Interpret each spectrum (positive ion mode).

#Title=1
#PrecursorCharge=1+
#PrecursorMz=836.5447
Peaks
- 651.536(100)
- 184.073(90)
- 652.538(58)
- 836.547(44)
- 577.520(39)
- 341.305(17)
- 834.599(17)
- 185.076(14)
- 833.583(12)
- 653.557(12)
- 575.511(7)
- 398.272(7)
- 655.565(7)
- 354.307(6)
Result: Fragments are those of a phosphatidylserine. Mass fits PS 40:6, C46H78NO10P, as [M+H]+. Retention time: 8.5 min.
Peaks: 836.547 C46H79NO10P+ precursor | 655.565 C43H75O4+ | 575.511 C34H72O4P+ | 341.305 C21H41O3+

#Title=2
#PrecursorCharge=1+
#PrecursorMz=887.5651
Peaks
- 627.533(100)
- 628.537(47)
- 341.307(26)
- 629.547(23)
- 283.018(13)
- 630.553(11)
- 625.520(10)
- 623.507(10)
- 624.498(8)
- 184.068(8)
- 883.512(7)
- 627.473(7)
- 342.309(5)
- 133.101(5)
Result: Likely formula C47H83O13P ([M+H]+, ion C47H84O13P+). Likely class: Glycerophospholipids. Estimated probability 0.94. Retention time: 8.6 min.
Peaks: 629.547 C41H73O4+ | 627.533 C41H71O4+ | 627.473 C36H68O6P+ | 625.520 C41H69O4+ | 623.507 C34H71O9+ | 133.101 C10H13+

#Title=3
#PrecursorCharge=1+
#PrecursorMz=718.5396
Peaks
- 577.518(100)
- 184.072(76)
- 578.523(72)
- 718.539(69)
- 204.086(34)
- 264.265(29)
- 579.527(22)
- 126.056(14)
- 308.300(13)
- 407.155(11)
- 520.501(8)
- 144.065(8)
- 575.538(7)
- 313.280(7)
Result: The ion is C39H77NO8P+. Estimated probability 0.99. Retention time: 8.5 min.
Peaks: 718.539 C39H77NO8P+ precursor | 578.523 C33H73NO4P+ | 577.518 C37H69O4+ | 575.538 C38H71O3+ | 204.086 C8H14NO5+ | 184.072 C5H15NO4P+ | 144.065 C6H10NO3+

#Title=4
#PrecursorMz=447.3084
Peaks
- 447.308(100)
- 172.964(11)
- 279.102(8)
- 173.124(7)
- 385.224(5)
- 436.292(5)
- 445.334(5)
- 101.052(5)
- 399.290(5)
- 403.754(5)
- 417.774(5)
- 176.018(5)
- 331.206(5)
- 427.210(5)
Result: Unassigned. Retention time: 8.5 min.

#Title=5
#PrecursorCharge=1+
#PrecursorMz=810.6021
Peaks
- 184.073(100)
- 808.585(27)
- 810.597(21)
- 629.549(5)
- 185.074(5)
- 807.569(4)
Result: phosphatidylcholine; PC 38:4; C46H84NO8P; [M+H]+. Only the total of carbons and double bonds is known. Retention time: 8.6 min.
Peaks: 810.597 C46H85NO8P+ precursor | 629.549 C41H73O4+ | 184.073 C5H15NO4P+

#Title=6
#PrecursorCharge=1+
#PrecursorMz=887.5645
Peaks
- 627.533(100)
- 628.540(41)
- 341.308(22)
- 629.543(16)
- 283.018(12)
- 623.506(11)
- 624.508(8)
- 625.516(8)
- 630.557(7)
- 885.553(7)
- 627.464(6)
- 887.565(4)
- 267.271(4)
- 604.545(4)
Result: Likely formula C47H83O13P ([M+H]+, ion C47H84O13P+). Estimated probability 0.92. Retention time: 8.6 min.
Peaks: 887.565 C47H84O13P+ precursor | 628.540 C41H72O4+• | 627.533 C41H71O4+ | 623.506 C34H71O9+

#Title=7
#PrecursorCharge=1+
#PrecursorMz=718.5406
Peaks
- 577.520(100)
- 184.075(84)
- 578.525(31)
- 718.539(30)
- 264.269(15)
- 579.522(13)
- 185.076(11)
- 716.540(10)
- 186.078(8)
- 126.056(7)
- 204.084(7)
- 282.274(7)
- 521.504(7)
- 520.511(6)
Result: The ion is C39H77NO8P+. Likely class: Glycerophospholipids. Estimated probability 1.00. Retention time: 8.6 min.
Peaks: 718.539 C39H77NO8P+ precursor | 577.520 C37H69O4+ | 521.504 C38H65+ | 264.269 C18H34N+ | 184.075 C12H10NO+

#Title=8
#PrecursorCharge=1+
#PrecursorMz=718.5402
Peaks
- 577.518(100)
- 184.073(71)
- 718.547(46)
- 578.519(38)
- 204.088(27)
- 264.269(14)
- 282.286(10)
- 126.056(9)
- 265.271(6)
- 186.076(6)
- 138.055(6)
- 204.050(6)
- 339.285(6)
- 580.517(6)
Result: The ion is C39H77NO8P+. Estimated probability 0.96. Retention time: 8.5 min.
Peaks: 577.518 C37H69O4+ | 184.073 C5H15NO4P+ | 138.055 C7H8NO2+

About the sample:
Species: Mus musculus
MS platform: Bruker impact HD (Q-TOF)
Preparation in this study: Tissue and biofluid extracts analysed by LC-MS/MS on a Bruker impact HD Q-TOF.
Sample metadata: time: embryonic day 17.5
Data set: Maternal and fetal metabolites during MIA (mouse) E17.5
Keywords: Microbiome, pregnancy, fetomaternal
MassIVE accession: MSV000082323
